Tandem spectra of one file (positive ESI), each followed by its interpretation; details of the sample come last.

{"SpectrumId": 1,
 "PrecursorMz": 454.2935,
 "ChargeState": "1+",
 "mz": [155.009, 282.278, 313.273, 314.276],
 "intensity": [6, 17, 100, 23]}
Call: lysophosphatidylethanolamine; LPE 16:0; C21H44NO7P; [M+H]+. Observed at 518 s.
Fragment ions: 155.009 = C3H8O5P+; 282.278 = C18H36NO+ loss of C3H9O6P; 313.273 = C19H37O3+ loss of C2H8NO4P

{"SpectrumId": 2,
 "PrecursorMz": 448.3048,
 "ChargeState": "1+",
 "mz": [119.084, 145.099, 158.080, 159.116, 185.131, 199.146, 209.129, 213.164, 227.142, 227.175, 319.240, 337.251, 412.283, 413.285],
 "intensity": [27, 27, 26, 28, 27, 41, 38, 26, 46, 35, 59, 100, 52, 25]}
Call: The ion is C26H42NO5+. Likely class: Steroids and steroid derivatives. Confidence 1.00. Observed at 375 s.
Fragment ions: 119.084 = C9H11+; 145.099 = C11H13+; 158.080 = C7H12NO3+; 159.116 = C12H15+; 185.131 = C14H17+; 199.146 = C15H19+; 213.164 = C16H21+; 227.142 = C16H19O+; 319.240 = C24H31+ loss of C2H11NO5; 337.251 = C24H33O+ loss of C2H9NO4; 412.283 = C26H38NO3+ loss of 2 H2O

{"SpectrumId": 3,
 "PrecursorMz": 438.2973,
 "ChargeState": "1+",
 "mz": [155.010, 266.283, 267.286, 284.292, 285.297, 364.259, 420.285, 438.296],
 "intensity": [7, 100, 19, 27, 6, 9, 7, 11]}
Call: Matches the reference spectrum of LPE O-16:1: C21H44NO6P, ion [M+H]+. The chain is known only by its carbons and double bonds. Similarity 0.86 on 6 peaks. Observed at 533 s.
Fragment ions: 155.010 = C3H8O5P+; 266.283 = C18H36N+ loss of C3H9O6P; 284.292 = C18H38NO+ loss of C3H7O5P; 364.259 = C18H39NO4P+ loss of C3H6O2; 420.285 = C21H43NO5P+ loss of H2O; 438.296 = C21H45NO6P+ (precursor)

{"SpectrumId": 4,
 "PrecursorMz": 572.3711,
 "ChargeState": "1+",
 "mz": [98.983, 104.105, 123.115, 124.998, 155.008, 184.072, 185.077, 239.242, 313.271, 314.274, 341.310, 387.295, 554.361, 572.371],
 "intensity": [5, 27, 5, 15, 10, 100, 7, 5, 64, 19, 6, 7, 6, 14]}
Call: LPC 22:4, C30H54NO7P, [M+H]+; lysophosphatidylcholine by its class-specific fragments. Observed at 549 s.
Fragment ions: 98.983 = H4O4P+; 104.105 = C5H14NO+; 123.115 = C9H15+; 124.998 = C2H6O4P+; 155.008 = C3H8O5P+; 184.072 = C5H15NO4P+; 313.271 = C19H37O3+; 554.361 = C30H53NO6P+ loss of H2O; 572.371 = C30H55NO7P+ (precursor)

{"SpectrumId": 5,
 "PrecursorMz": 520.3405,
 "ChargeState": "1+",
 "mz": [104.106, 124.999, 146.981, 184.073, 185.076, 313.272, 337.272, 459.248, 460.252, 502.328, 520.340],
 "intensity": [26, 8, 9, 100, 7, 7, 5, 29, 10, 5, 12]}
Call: Ion C26H51NO7P+, likely [M+H]+ of C26H50NO7P; structure open. Confidence 0.99. Observed at 520 s.
Fragment ions: 104.106 = C5H14NO+; 124.999 = C2H6O4P+; 184.073 = C5H15NO4P+; 313.272 = C19H37O3+; 337.272 = C21H37O3+ loss of C5H14NO4P; 502.328 = C26H49NO6P+ loss of H2O; 520.340 = C26H51NO7P+ (precursor)

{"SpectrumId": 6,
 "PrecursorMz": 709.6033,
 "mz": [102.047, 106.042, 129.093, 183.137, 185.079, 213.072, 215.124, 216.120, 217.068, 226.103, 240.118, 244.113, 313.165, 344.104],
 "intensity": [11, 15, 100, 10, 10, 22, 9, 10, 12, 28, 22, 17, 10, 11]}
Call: Not annotated. Observed at 219 s.

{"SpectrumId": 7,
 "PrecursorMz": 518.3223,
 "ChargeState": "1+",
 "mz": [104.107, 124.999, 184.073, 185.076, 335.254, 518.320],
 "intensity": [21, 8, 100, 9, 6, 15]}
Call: LPC 18:3, C26H48NO7P, [M+H]+; lysophosphatidylcholine by its class-specific fragments. Observed at 485 s.
Fragment ions: 104.107 = C5H14NO+; 124.999 = C2H6O4P+; 184.073 = C5H15NO4P+; 335.254 = C21H35O3+ loss of C5H14NO4P; 518.320 = C26H49NO7P+ (precursor)

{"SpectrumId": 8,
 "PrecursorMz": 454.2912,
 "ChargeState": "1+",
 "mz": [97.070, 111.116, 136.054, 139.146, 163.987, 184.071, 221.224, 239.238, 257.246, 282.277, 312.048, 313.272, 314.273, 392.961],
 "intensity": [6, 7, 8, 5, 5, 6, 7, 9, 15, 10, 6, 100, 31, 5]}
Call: The ion is C21H45NO7P+. Likely class: Glycerophospholipids. Confidence 0.98. Observed at 514 s.
Fragment ions: 111.116 = C8H15+; 221.224 = C16H29+; 257.246 = C16H33O2+ loss of C5H12NO5P; 282.277 = C18H36NO+ loss of C3H9O6P; 313.272 = C19H37O3+ loss of C2H8NO4P

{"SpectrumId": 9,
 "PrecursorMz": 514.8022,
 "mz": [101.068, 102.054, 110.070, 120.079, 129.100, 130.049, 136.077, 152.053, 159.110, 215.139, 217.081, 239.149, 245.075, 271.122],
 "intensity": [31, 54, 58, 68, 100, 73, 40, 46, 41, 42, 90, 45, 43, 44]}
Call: No confident match or formula. Observed at 235 s.

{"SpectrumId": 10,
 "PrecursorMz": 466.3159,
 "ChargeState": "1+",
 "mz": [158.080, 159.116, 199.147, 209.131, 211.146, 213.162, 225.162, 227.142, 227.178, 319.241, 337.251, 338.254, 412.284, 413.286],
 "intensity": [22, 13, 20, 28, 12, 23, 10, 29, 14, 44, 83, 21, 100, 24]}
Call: [M+H]+, C26H43NO6, CC(CCC(=O)NCC(=O)O)C1CCC2C3C(O)CC4CC(O)CCC4(C)C3CC(O)C12C, glycocholic acid [level 2] A positional isomer or stereoisomer could give the same spectrum. Observed at 373 s.
Fragment ions: 158.080 = C7H12NO3+ (*C(C)CCC(=O)NCC(=O)O); 159.116 = C12H15+; 199.147 = C15H19+; 209.131 = C16H17+; 211.146 = C16H19+; 213.162 = C16H21+; 225.162 = C17H21+; 227.142 = C16H19O+; 227.178 = C17H23+; 319.241 = C24H31+ loss of C2H13NO6; 337.251 = C24H33O+ loss of C2H11NO5; 412.284 = C26H38NO3+ loss of 3 H2O

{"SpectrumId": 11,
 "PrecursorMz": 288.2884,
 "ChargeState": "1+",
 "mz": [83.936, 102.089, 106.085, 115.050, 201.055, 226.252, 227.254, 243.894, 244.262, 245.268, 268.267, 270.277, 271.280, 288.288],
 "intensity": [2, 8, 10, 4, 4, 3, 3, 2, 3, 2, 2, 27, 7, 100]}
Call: The ion is C17H38NO2+. Confidence 0.96. Observed at 444 s.
Fragment ions: 106.085 = C4H12NO2+ loss of C13H26; 226.252 = C15H32N+ loss of C2H6O2; 244.262 = C15H34NO+ loss of C2H4O; 270.277 = C17H36NO+ loss of H2O; 288.288 = C17H38NO2+ (precursor)
Candidates for C17H34O2 [M+NH4]+, with the chance of each: Methyl hexadecanoate, CCCCCCCCCCCCCCCC(=O)OC: 24%; something else: 76%

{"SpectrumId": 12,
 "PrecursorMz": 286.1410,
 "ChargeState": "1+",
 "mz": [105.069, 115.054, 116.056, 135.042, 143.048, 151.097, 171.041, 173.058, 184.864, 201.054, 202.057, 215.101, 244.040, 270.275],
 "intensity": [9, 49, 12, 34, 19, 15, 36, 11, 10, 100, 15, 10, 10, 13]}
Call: The ion is C17H20NO3+. Confidence 0.94. Observed at 442 s.
Fragment ions: 105.069 = C8H9+ loss of C9H11NO3; 115.054 = C9H7+ loss of C8H13NO3; 143.048 = C10H7O+ loss of C7H13NO2; 173.058 = C11H9O2+ loss of C6H11NO; 201.054 = C12H9O3+ loss of C5H11N

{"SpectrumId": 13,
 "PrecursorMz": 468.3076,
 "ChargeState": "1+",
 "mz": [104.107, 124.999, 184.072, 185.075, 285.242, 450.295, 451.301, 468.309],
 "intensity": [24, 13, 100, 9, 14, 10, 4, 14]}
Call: LPC 14:0, C22H46NO7P, [M+H]+; lysophosphatidylcholine by its class-specific fragments. Branching and the place of the chain on the backbone are not determined. Observed at 477 s.
Fragment ions: 104.107 = C5H14NO+; 124.999 = C2H6O4P+; 184.072 = C5H15NO4P+; 285.242 = C17H33O3+ loss of C5H14NO4P; 450.295 = C22H45NO6P+ loss of H2O; 468.309 = C22H47NO7P+ (precursor)

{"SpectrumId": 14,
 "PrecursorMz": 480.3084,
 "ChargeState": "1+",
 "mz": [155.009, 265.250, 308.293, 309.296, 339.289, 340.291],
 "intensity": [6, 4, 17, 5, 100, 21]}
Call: [M+H]+ of LPE 18:1, C23H46NO7P (rule-based lipid annotation). The chain is known only by its carbons and double bonds. Observed at 532 s.
Fragment ions: 155.009 = C3H8O5P+; 265.250 = C18H33O+; 308.293 = C20H38NO+ loss of C3H9O6P; 339.289 = C21H39O3+ loss of C2H8NO4P

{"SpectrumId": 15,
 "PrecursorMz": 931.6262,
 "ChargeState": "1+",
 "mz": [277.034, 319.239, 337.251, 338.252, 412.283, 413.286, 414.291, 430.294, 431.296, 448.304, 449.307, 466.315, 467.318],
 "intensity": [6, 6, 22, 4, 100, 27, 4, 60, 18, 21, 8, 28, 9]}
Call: The ion is C52H87N2O12+. Likely class: Steroids and steroid derivatives. Confidence 1.00. Observed at 375 s.
Fragment ions: 277.034 = C13H9O7+; 319.239 = C24H31+; 337.251 = C24H33O+; 412.283 = C26H38NO3+; 430.294 = C26H40NO4+; 448.304 = C26H42NO5+; 466.315 = C26H44NO6+
Candidates for C26H43NO6 [2M+H]+, with the chance of each: glycocholic acid, CC(CCC(=O)NCC(=O)O)C1CCC2C3C(O)CC4CC(O)CCC4(C)C3CC(O)C12C: 30%; something else: 70%

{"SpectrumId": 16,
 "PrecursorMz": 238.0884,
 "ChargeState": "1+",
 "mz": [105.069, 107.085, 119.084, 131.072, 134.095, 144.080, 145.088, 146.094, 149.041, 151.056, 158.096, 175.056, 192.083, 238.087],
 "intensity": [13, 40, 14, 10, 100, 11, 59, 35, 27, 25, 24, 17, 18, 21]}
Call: Ion C12H16NO2S+, likely [M+H]+ of C12H15NO2S; structure open. Confidence 0.98. Observed at 248 s.
Fragment ions: 105.069 = C8H9+ loss of C4H7NO2S; 107.085 = C8H11+ loss of C4H5NO2S; 119.084 = C9H11+ loss of C3H5NO2S; 134.095 = C9H12N+ loss of C3H4O2S; 144.080 = C10H10N+ loss of C2H6O2S; 145.088 = C10H11N+•; 149.041 = C9H9S+ loss of C3H7NO2; 151.056 = C9H11S+ loss of C3H5NO2; 158.096 = C11H12N+ loss of CH4O2S; 175.056 = C11H11S+ loss of CH5NO2; 192.083 = C11H14NS+ loss of CH2O2; 238.087 = C12H16NO2S+ (precursor)
Candidates for C12H15NO2S [M+H]+, with the chance of each: 2-(3,4-dimethylphenyl)-1,3-thiazolidine-4-carboxylic acid, Cc1ccc(C2NC(C(=O)O)CS2)cc1C: 14%; 2-(3,5-dimethylphenyl)-1,3-thiazolidine-4-carboxylic acid, Cc1cc(C)cc(C2NC(C(=O)O)CS2)c1: 14%; something else: 72%

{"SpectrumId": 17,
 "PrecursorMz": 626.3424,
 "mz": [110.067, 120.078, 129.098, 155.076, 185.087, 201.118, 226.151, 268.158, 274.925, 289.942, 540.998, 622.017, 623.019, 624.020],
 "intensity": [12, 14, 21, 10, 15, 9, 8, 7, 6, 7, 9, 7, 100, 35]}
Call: Unassigned. Observed at 269 s.

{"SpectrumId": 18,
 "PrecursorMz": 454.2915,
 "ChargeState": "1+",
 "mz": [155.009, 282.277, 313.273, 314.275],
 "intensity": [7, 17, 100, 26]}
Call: Fragments are those of a lysophosphatidylethanolamine. Mass fits LPE 16:0, C21H44NO7P, as [M+H]+. Branching and the place of the chain on the backbone are not determined. Observed at 517 s.
Fragment ions: 155.009 = C3H8O5P+; 282.277 = C18H36NO+ loss of C3H9O6P; 313.273 = C19H37O3+ loss of C2H8NO4P

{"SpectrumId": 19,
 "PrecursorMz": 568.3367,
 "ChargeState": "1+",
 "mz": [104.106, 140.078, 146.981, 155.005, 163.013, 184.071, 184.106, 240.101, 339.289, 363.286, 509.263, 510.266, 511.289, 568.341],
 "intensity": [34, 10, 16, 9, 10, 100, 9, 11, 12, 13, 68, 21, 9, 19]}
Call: The ion is C28H52NNaO7P+. Likely class: Glycerophospholipids. This ion alone may not settle the call. Confidence 0.96. Observed at 528 s.
Fragment ions: 104.106 = C5H14NO+; 146.981 = C2H5NaO4P+; 163.013 = C3H9NaO4P+; 240.101 = C15H14NO2+; 339.289 = C21H39O3+; 509.263 = C25H43NaO7P+ loss of C3H9N; 568.341 = C28H52NNaO7P+ (precursor)

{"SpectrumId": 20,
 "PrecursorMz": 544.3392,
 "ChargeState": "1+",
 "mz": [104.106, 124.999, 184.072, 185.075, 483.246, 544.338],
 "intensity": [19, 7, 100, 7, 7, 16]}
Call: Fragments are those of a lysophosphatidylcholine. Mass fits LPC 20:4, C28H50NO7P, as [M+H]+. The chain is known only by its carbons and double bonds. Observed at 514 s.
Fragment ions: 104.106 = C5H14NO+; 124.999 = C2H6O4P+; 184.072 = C5H15NO4P+; 544.338 = C28H51NO7P+ (precursor)

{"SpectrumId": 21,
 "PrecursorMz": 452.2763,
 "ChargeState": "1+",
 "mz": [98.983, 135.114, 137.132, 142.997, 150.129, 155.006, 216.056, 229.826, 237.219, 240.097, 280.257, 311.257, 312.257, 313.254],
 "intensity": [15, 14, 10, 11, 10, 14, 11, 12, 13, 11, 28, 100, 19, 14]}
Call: The ion is C21H43NO7P+. Likely class: Glycerophospholipids. Confidence 0.99. Observed at 490 s.
Fragment ions: 98.983 = H4O4P+; 137.132 = C10H17+; 237.219 = C16H29O+; 240.097 = C8H19NO5P+; 311.257 = C19H35O3+ loss of C2H8NO4P

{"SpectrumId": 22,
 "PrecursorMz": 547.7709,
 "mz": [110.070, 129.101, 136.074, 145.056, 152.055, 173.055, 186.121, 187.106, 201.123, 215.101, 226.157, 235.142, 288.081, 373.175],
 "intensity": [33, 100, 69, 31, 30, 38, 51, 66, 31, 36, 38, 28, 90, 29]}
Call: Unknown. Observed at 246 s.

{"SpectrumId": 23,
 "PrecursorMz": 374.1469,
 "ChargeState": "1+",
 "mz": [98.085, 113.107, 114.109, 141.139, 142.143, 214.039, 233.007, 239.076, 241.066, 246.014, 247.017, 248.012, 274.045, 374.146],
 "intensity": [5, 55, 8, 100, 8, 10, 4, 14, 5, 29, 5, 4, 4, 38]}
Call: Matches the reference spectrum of prochlorperazine. Formula C20H24ClN3S, ion [M+H]+, structure CN1CCN(CCCN2c3ccccc3Sc3ccc(Cl)cc32)CC1. Regioisomers cannot be ruled out by MS2. Observed at 352 s.
Fragment ions: 113.107 = C6H13N2+ (*CN1CCN(C)CC1); 141.139 = C8H17N2+ (*CCCN1CCN(C)CC1); 214.039 = C13H9ClN+ loss of C7H16N2S; 239.076 = C15H13NS+•; 246.014 = C13H9ClNS+ (*CN1c2ccccc2Sc2ccc(Cl)cc21); 274.045 = C15H13ClNS+ (*CCCN1c2ccccc2Sc2ccc(Cl)cc21); 374.146 = C20H25ClN3S+ (precursor)

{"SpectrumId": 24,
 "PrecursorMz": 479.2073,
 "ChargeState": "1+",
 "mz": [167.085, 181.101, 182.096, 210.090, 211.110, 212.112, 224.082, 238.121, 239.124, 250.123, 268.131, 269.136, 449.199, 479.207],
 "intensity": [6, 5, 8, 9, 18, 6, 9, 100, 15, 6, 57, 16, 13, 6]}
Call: Ion C28H32ClN2O3+, likely [M+H]+ of C28H31ClN2O3; structure open. Likely class: Benzene and substituted derivatives. Confidence 0.98. Observed at 344 s.
Fragment ions: 167.085 = C13H11+; 181.101 = C14H13+; 182.096 = C13H12N+; 210.090 = C14H12NO+; 211.110 = C15H15O+; 224.082 = C12H15ClNO+; 238.121 = C16H16NO+; 268.131 = C17H18NO2+; 449.199 = C27H30ClN2O2+ loss of CH2O; 479.207 = C28H32ClN2O3+ (precursor)

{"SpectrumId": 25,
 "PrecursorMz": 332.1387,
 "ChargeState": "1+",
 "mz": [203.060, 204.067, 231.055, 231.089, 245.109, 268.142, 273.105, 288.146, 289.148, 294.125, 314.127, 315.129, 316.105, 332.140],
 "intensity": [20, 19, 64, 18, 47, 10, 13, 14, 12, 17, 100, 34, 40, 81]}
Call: Ion C17H19FN3O3+, likely [M+H]+ of C17H18FN3O3; structure open. Confidence 1.00. Observed at 270 s.
Fragment ions: 231.055 = C12H8FN2O2+ loss of C5H11NO; 231.089 = C16H11N2+ loss of CH8FNO3; 294.125 = C14H17FN3O3+ loss of C3H2; 314.127 = C17H17FN3O2+ loss of H2O; 316.105 = C16H15FN3O3+ loss of CH4; 332.140 = C17H19FN3O3+ (precursor)

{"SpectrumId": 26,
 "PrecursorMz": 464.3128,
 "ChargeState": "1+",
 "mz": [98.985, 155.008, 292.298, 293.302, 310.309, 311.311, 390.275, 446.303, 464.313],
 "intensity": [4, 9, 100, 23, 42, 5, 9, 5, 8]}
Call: C23H46NO6P, [M+H]+: LPE O-18:2 or an isomer (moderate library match). Double-bond position and branching are not determined. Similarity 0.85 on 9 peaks. Observed at 545 s.
Fragment ions: 292.298 = C20H38N+ loss of C3H9O6P; 310.309 = C20H40NO+ loss of C3H7O5P; 390.275 = C20H41NO4P+ loss of C3H6O2; 446.303 = C23H45NO5P+ loss of H2O; 464.313 = C23H47NO6P+ (precursor)

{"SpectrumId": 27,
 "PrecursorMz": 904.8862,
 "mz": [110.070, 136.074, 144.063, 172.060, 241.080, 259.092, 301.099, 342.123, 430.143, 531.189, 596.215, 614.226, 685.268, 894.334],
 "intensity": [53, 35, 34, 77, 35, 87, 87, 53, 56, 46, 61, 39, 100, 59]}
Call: Not annotated. Observed at 266 s.

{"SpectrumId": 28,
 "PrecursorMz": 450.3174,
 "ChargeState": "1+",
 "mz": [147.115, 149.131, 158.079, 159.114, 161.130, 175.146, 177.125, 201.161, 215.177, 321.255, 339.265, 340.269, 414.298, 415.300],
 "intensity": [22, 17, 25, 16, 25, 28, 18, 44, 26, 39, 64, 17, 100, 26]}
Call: Glycoursodeoxycholic acid, CC(CCC(=O)NCC(=O)O)C1CCC2C3C(O)CC4CC(O)CCC4(C)C3CCC12C or a close isomer (C26H43NO5, [M+H]+). Likely class: Steroids and steroid derivatives. Confidence 1.00. Observed at 422 s.
Fragment ions: 147.115 = C11H15+; 149.131 = C11H17+; 158.079 = C7H12NO3+; 161.130 = C12H17+; 175.146 = C13H19+; 177.125 = C12H17O+; 201.161 = C15H21+; 215.177 = C16H23+; 321.255 = C24H33+ loss of C2H11NO5; 339.265 = C24H35O+ loss of C2H9NO4; 414.298 = C26H40NO3+ loss of 2 H2O
Candidates for C26H43NO5 [M+H]+, with the chance of each: Glycoursodeoxycholic acid, CC(CCC(=O)NCC(=O)O)C1CCC2C3C(O)CC4CC(O)CCC4(C)C3CCC12C: 45%; glycodeoxycholic acid, CC(CCC(=O)NCC(=O)O)C1CCC2C3CCC4CC(O)CCC4(C)C3CC(O)C12C: 3%; something else: 52%

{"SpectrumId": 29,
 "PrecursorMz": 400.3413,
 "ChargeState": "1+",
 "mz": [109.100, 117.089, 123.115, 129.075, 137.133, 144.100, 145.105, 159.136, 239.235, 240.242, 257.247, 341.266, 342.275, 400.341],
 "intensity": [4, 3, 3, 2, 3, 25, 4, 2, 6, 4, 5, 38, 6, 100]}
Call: The ion is C23H46NO4+. Likely class: Fatty Acyls. Confidence 1.00. Observed at 547 s.
Fragment ions: 109.100 = C8H13+; 117.089 = C6H13O2+; 123.115 = C9H15+; 144.100 = C7H14NO2+; 159.136 = C9H19O2+; 239.235 = C16H31O+ loss of C7H15NO3; 257.247 = C16H33O2+ loss of C7H13NO2; 341.266 = C20H37O4+ loss of C3H9N; 400.341 = C23H46NO4+ (precursor)

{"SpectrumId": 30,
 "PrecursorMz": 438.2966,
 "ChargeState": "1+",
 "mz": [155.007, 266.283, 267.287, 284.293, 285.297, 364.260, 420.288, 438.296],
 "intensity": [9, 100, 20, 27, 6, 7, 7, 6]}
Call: C21H44NO6P, seen as [M+H]+: LPE O-16:1. The chain is known only by its carbons and double bonds. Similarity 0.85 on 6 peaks. Observed at 531 s.
Fragment ions: 266.283 = C18H36N+ loss of C3H9O6P; 284.293 = C18H38NO+ loss of C3H7O5P; 364.260 = C18H39NO4P+ loss of C3H6O2; 420.288 = C21H43NO5P+ loss of H2O; 438.296 = C21H45NO6P+ (precursor)

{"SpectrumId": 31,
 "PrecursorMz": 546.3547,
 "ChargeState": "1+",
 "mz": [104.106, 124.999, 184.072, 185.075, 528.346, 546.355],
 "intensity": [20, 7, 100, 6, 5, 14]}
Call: Ion C28H53NO7P+, likely [M+H]+ of C28H52NO7P; structure open. Likely class: Glycerophospholipids. Confidence 1.00. Observed at 528 s.
Fragment ions: 104.106 = C5H14NO+; 124.999 = C2H6O4P+; 184.072 = C5H15NO4P+; 546.355 = C28H53NO7P+ (precursor)

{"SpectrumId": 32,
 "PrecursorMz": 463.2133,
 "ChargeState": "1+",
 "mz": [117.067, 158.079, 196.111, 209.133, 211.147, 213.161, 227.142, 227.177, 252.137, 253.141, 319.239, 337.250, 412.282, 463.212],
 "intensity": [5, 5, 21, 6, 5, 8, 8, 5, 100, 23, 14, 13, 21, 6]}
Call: desmethyl loperamide, CNC(=O)C(CCN1CCC(O)(c2ccc(Cl)cc2)CC1)(c1ccccc1)c1ccccc1; C28H31ClN2O2, [M+H]+. No standard was run. Confidence 0.94. Observed at 381 s.
Fragment ions: 196.111 = C14H14N+; 209.133 = C16H17+; 211.147 = C16H19+; 213.161 = C16H21+; 227.142 = C16H19O+; 227.177 = C17H23+; 252.137 = C17H18NO+ (*CCC(C(=O)NC)(c1ccccc1)c1ccccc1); 319.239 = C24H31+ loss of C4HClN2O2; 463.212 = C28H32ClN2O2+ (precursor)
Candidates for C28H31ClN2O2 [M+H]+, with the chance of each: desmethyl loperamide, CNC(=O)C(CCN1CCC(O)(c2ccc(Cl)cc2)CC1)(c1ccccc1)c1ccccc1: 94%; something else: 6%

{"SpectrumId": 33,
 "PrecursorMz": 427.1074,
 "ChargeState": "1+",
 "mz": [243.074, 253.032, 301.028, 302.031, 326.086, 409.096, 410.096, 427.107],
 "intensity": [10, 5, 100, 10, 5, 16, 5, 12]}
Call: Best formula C15H13F3N8O4 as [M+H]+; not identified further. Observed at 362 s.
Fragment ions: 409.096 = C15H12F3N8O3+ loss of H2O; 427.107 = C15H14F3N8O4+ (precursor)

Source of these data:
Organism or sample type: Homo sapiens
Mass spectrometer: maXis
Sample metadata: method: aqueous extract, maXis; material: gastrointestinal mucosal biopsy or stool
Dataset: Human dataset
